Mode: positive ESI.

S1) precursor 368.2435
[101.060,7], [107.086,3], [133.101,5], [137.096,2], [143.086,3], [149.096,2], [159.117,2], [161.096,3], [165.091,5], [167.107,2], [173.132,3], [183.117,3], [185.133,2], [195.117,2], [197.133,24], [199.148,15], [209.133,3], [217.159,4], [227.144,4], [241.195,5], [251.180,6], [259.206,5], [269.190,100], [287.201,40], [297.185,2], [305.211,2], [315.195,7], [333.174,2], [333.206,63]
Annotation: Likely formula C20H30O5 ([M+NH4]+, ion C20H34NO5+). Estimated probability 0.98. tR 7.5 min.
Annotated peaks: 101.060 C5H9O2+; 165.091 C10H13O2+; 197.133 C15H17+; 199.148 C15H19+; 217.159 C15H21O+; 241.195 C18H25+; 251.180 C19H23+; 259.206 C18H27O+; 269.190 C19H25O+ (loss of CH9NO4); 287.201 C19H27O2+ (loss of CH7NO3); 315.195 C20H27O3+ (loss of 2 H2O + NH3); 333.206 C20H29O4+ (loss of H2O + NH3)

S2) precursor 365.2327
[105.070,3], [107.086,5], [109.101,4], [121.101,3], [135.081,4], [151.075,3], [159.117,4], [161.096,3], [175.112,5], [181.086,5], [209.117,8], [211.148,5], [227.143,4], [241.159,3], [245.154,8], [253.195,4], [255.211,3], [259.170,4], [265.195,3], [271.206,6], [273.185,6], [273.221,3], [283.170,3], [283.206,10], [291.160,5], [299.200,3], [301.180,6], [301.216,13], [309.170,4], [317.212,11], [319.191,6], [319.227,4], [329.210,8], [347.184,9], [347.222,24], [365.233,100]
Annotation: Ion formula C21H33O5+; adduct and structure open. Estimated probability 1.00. tR 7.5 min.
Annotated peaks: 105.070 C8H9+; 107.086 C8H11+; 109.101 C8H13+; 121.101 C9H13+; 135.081 C9H11O+; 151.075 C9H11O2+; 159.117 C12H15+; 161.096 C11H13O+; 175.112 C12H15O+; 181.086 C10H13O3+; 209.117 C12H17O3+; 245.154 C16H21O2+; 253.195 C19H25+; 255.211 C19H27+; 259.170 C17H23O2+; 265.195 C20H25+; 271.206 C19H27O+ (loss of C2H6O4); 273.185 C18H25O2+ (loss of C3H8O3); 273.221 C19H29O+ (loss of C2H4O4); 283.170 C19H23O2+ (loss of C2H10O3); 283.206 C20H27O+ (loss of CH6O4); 291.160 C17H23O4+ (loss of C4H10O); 299.200 C20H27O2+ (loss of CH6O3); 301.180 C19H25O3+ (loss of C2H8O2); 301.216 C20H29O2+ (loss of CH2O2 + H2O); 309.170 C17H25O5+ (loss of C4H8); 317.212 C20H29O3+ (loss of CH4O2); 319.191 C19H27O4+ (loss of C2H6O); 319.227 C20H31O3+ (loss of CH2O2); 329.210 C21H29O3+ (loss of 2 H2O); 347.222 C21H31O4+ (loss of H2O); 365.233 C21H33O5+ (precursor)

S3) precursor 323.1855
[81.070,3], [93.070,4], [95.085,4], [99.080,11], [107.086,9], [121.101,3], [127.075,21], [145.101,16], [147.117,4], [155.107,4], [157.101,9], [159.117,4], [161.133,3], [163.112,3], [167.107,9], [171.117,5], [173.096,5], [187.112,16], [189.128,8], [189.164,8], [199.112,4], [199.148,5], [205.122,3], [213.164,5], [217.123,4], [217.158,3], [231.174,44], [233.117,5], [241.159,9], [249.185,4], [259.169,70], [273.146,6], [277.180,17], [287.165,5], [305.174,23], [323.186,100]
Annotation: Likely formula C18H26O5 ([M+H]+, ion C18H27O5+). Estimated probability 0.77. tR 7.5 min.
Annotated peaks: 81.070 C6H9+; 93.070 C7H9+; 95.085 C7H11+; 99.080 C6H11O+; 107.086 C8H11+; 121.101 C9H13+; 127.075 C7H11O2+; 145.101 C11H13+; 147.117 C11H15+; 155.107 C9H15O2+; 157.101 C12H13+; 159.117 C12H15+; 161.133 C12H17+; 163.112 C11H15O+; 167.107 C10H15O2+; 171.117 C13H15+; 173.096 C12H13O+; 187.112 C13H15O+; 189.128 C13H17O+; 189.164 C14H21+; 199.148 C15H19+; 205.122 C13H17O2+; 213.164 C16H21+; 217.123 C14H17O2+; 217.158 C15H21O+; 231.174 C16H23O+ (loss of C2H4O4); 233.117 C14H17O3+ (loss of C4H10O2); 241.159 C17H21O+ (loss of CH6O4); 249.185 C16H25O2+ (loss of C2H2O3); 259.169 C17H23O2+ (loss of CH2O2 + H2O); 277.180 C17H25O3+ (loss of CH2O2); 287.165 C18H23O3+ (loss of 2 H2O); 305.174 C18H25O4+ (loss of H2O); 323.186 C18H27O5+ (precursor)

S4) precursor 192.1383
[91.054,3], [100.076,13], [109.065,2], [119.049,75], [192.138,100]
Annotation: DEET, CCN(CC)C(=O)c1cccc(C)c1; C12H17NO, [M+H]+. No standard was run. Likely class: Benzene and substituted derivatives. Estimated probability 0.94. tR 7.6 min.
Annotated peaks: 100.076 C5H10NO+ (*C(=O)N(CC)CC); 119.049 C8H7O+ (*C(=O)c1cccc(C)c1); 192.138 C12H18NO+ (precursor)
Possible structures for C12H17NO [M+H]+ (probability): DEET, CCN(CC)C(=O)c1cccc(C)c1 (94%); not listed (6%)

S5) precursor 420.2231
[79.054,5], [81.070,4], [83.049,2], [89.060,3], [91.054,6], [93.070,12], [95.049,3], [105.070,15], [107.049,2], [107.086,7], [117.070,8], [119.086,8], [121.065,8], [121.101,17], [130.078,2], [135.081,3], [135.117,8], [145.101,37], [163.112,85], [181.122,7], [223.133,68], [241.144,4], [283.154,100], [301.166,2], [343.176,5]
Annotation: Likely formula C19H30O9 ([M+NH4]+, ion C19H34NO9+). Estimated probability 0.99. tR 7.6 min.
Annotated peaks: 79.054 C6H7+; 91.054 C7H7+; 93.070 C7H9+; 105.070 C8H9+; 107.086 C8H11+; 117.070 C9H9+; 119.086 C9H11+; 121.065 C8H9O+; 121.101 C9H13+; 135.117 C10H15+; 145.101 C11H13+; 163.112 C11H15O+; 181.122 C11H17O2+; 223.133 C13H19O3+; 283.154 C15H23O5+; 343.176 C17H27O7+ (loss of C2H7NO2)
Possible structures for C19H30O9 [M+NH4]+ (probability): CC(=O)OCC(OC(C)=O)C(OC(C)=O)C1OC(C)(C)CC(OC(C)=O)C1C (7%); CCC(OC(C)=O)C(C)C1OC(OC(C)=O)(C(=O)OC)CC(OC(C)=O)C1C (3%); not listed (90%)

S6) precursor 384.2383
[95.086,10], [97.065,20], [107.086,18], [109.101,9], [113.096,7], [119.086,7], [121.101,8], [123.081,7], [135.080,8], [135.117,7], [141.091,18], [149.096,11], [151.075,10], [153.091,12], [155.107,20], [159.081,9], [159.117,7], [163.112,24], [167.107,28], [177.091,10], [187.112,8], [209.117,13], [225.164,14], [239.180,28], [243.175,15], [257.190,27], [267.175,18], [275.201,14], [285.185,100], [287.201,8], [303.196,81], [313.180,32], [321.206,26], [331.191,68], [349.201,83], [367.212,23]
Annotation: Likely formula C20H30O6 ([M+NH4]+, ion C20H34NO6+). Estimated probability 0.96. tR 7.6 min.
Annotated peaks: 95.086 C7H11+; 97.065 C6H9O+; 107.086 C8H11+; 109.101 C8H13+; 113.096 C7H13O+; 119.086 C9H11+; 121.101 C9H13+; 123.081 C8H11O+; 135.080 C9H11O+; 135.117 C10H15+; 141.091 C8H13O2+; 149.096 C10H13O+; 151.075 C9H11O2+; 153.091 C9H13O2+; 155.107 C9H15O2+; 159.081 C11H11O+; 159.117 C12H15+; 163.112 C11H15O+; 167.107 C10H15O2+; 177.091 C11H13O2+; 187.112 C13H15O+; 209.117 C12H17O3+; 225.164 C17H21+; 239.180 C18H23+; 243.175 C17H23O+; 257.190 C18H25O+; 267.175 C19H23O+; 275.201 C18H27O2+; 285.185 C19H25O2+ (loss of CH9NO4); 287.201 C19H27O2+ (loss of CH7NO4); 303.196 C19H27O3+ (loss of CH7NO3); 313.180 C20H25O3+ (loss of H9NO3); 321.206 C19H29O4+ (loss of CH5NO2); 331.191 C20H27O4+ (loss of 2 H2O + NH3); 349.201 C20H29O5+ (loss of H2O + NH3); 367.212 C20H31O6+ (loss of NH3)

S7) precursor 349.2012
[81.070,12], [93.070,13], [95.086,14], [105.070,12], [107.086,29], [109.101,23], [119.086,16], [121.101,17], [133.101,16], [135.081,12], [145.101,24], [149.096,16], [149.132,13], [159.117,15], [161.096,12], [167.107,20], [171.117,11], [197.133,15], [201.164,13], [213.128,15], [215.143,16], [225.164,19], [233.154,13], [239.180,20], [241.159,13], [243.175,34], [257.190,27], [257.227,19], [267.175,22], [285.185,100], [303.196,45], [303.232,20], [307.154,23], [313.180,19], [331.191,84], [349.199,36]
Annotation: Ion formula C20H29O5+; adduct and structure open. Estimated probability 1.00. Co-elutes with S6, which gives this ion as a fragment: possibly formed in the source. tR 7.6 min.
Annotated peaks: 81.070 C6H9+; 93.070 C7H9+; 95.086 C7H11+; 105.070 C8H9+; 107.086 C8H11+; 109.101 C8H13+; 119.086 C9H11+; 121.101 C9H13+; 135.081 C9H11O+; 145.101 C11H13+; 149.096 C10H13O+; 149.132 C11H17+; 159.117 C12H15+; 161.096 C11H13O+; 167.107 C10H15O2+; 171.117 C13H15+; 197.133 C15H17+; 201.164 C15H21+; 213.128 C15H17O+; 215.143 C15H19O+; 225.164 C17H21+; 233.154 C15H21O2+; 239.180 C18H23+; 241.159 C17H21O+; 243.175 C17H23O+; 257.190 C18H25O+ (loss of C2H4O4); 267.175 C19H23O+ (loss of CH6O4); 285.185 C19H25O2+ (loss of CH2O2 + H2O); 303.196 C19H27O3+ (loss of CH2O2); 307.154 C17H23O5+ (loss of C3H6); 313.180 C20H25O3+ (loss of 2 H2O); 331.191 C20H27O4+ (loss of H2O); 349.199 C20H29O5+ (precursor)

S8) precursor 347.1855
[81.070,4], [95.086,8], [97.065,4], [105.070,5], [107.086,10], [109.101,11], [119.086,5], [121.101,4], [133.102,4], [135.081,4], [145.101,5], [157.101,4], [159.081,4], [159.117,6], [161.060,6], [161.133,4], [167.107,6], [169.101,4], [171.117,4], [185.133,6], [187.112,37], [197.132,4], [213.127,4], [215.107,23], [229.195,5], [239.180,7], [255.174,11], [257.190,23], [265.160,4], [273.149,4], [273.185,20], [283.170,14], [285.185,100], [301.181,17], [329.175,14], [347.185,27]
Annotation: Ion formula C20H27O5+; adduct and structure open. Estimated probability 0.99. tR 7.6 min.
Annotated peaks: 81.070 C6H9+; 95.086 C7H11+; 97.065 C6H9O+; 105.070 C8H9+; 107.086 C8H11+; 109.101 C8H13+; 119.086 C9H11+; 121.101 C9H13+; 135.081 C9H11O+; 145.101 C11H13+; 157.101 C12H13+; 159.117 C12H15+; 161.060 C10H9O2+; 161.133 C12H17+; 167.107 C10H15O2+; 169.101 C13H13+; 185.133 C14H17+; 187.112 C13H15O+; 213.127 C15H17O+; 215.107 C14H15O2+; 229.195 C17H25+; 239.180 C18H23+; 255.174 C18H23O+ (loss of C2H4O4); 257.190 C18H25O+ (loss of C2H2O4); 273.185 C18H25O2+ (loss of C2H2O3); 283.170 C19H23O2+ (loss of CH2O2 + H2O); 285.185 C19H25O2+ (loss of CH2O3); 301.181 C19H25O3+ (loss of CH2O2); 329.175 C20H25O4+ (loss of H2O); 347.185 C20H27O5+ (precursor)

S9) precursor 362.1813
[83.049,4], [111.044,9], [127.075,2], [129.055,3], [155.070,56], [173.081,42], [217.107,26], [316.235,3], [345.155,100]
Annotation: Likely formula C16H24O8 ([M+NH4]+, ion C16H28NO8+). Likely class: Carboxylic acids and derivatives. Estimated probability 0.99. tR 7.6 min.
Annotated peaks: 83.049 C5H7O+; 111.044 C6H7O2+; 155.070 C8H11O3+; 173.081 C8H13O4+; 217.107 C10H17O5+; 345.155 C16H25O8+ (loss of NH3)
Possible structures for C16H24O8 [M+NH4]+ (probability): 1,4,11,14-tetraoxacycloicosane-5,10,15,20-tetrone, O=C1CCCCC(=O)OCCOC(=O)CCCCC(=O)OCCO1 (44%); 1,6,11,16-tetraoxacycloicosane-2,5,12,15-tetrone, O=C1CCC(=O)OCCCCOC(=O)CCC(=O)OCCCCO1 (3%); not listed (53%)

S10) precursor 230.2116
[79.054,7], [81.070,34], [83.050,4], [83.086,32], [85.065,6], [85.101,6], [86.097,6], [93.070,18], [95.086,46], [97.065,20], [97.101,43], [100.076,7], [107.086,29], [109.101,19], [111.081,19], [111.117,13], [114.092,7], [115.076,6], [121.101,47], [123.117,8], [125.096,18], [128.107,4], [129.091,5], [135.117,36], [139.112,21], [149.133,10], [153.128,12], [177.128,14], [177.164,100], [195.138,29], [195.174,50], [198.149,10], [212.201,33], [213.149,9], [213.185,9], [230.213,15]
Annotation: Ion formula C13H28NO2+; adduct and structure open. Likely class: Fatty Acyls. Estimated probability 0.99. tR 7.6 min.
Annotated peaks: 79.054 C6H7+; 81.070 C6H9+; 83.050 C5H7O+; 83.086 C6H11+; 85.065 C5H9O+; 85.101 C6H13+; 86.097 C5H12N+; 93.070 C7H9+; 95.086 C7H11+; 97.065 C6H9O+; 97.101 C7H13+; 100.076 C5H10NO+; 107.086 C8H11+; 109.101 C8H13+; 111.081 C7H11O+; 111.117 C8H15+; 114.092 C6H12NO+; 115.076 C6H11O2+; 121.101 C9H13+; 123.117 C9H15+; 125.096 C8H13O+; 128.107 C7H14NO+; 129.091 C7H13O2+; 135.117 C10H15+ (loss of C3H13NO2); 149.133 C11H17+ (loss of C2H11NO2); 153.128 C10H17O+ (loss of C3H11NO); 177.164 C13H21+ (loss of 2 H2O + NH3); 195.174 C13H23O+ (loss of H2O + NH3); 212.201 C13H26NO+ (loss of H2O); 213.185 C13H25O2+ (loss of NH3); 230.213 C13H28NO2+ (precursor)

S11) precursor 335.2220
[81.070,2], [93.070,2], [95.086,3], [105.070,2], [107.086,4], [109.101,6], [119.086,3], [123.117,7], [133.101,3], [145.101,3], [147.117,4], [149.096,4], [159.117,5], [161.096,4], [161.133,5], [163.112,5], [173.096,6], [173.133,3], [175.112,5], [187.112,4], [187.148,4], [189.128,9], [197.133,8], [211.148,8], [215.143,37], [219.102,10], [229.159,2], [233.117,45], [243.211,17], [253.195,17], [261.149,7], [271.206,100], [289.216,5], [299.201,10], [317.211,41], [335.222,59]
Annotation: Ion formula C20H31O4+; adduct and structure open. Likely class: Prenol lipids. Estimated probability 1.00. tR 7.6 min.
Annotated peaks: 109.101 C8H13+; 123.117 C9H15+; 149.096 C10H13O+; 159.117 C12H15+; 161.133 C12H17+; 163.112 C11H15O+; 173.096 C12H13O+; 175.112 C12H15O+; 187.112 C13H15O+; 187.148 C14H19+; 189.128 C13H17O+; 215.143 C15H19O+; 219.102 C13H15O3+; 233.117 C14H17O3+; 243.211 C18H27+ (loss of C2H4O4); 253.195 C19H25+ (loss of CH6O4); 261.149 C16H21O3+ (loss of C4H10O); 271.206 C19H27O+ (loss of CH2O2 + H2O); 289.216 C19H29O2+ (loss of CH2O2); 299.201 C20H27O2+ (loss of 2 H2O); 317.211 C20H29O3+ (loss of H2O); 335.222 C20H31O4+ (precursor)

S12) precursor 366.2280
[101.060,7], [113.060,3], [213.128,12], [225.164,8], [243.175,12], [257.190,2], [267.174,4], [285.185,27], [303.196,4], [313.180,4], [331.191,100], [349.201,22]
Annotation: Likely formula C20H28O5 ([M+NH4]+, ion C20H32NO5+). Estimated probability 0.99. tR 7.7 min.
Annotated peaks: 101.060 C5H9O2+; 225.164 C17H21+; 243.175 C17H23O+; 267.174 C19H23O+ (loss of CH9NO4); 285.185 C19H25O2+ (loss of CH7NO3); 331.191 C20H27O4+ (loss of H2O + NH3); 349.201 C20H29O5+ (loss of NH3)
Possible structures for C20H28O5 [M+NH4]+ (probability): Xylarenolide, CC1(CC(=O)O)CCC2(O)C(=CC3OC(=O)C4(C)CCCC2(C)C34)C1 (19%); C=CC1(C)CC2OC(=O)CC3(C)C2C(C)(CC2OC(=O)C(C)(C)C23)O1 (4%); not listed (77%)

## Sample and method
Source given for the study: environmental samples
Instrument: Q Exactive
Study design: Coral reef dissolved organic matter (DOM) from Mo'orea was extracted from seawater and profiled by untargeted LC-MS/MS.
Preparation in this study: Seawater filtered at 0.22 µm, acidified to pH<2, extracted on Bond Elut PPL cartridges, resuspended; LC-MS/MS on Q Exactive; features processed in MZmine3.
Material: seawater DOM (PPL extract)
Setting: coral reef, Mo'orea
Method: Q Exactive LC-MS/MS, PPL extract
Dataset: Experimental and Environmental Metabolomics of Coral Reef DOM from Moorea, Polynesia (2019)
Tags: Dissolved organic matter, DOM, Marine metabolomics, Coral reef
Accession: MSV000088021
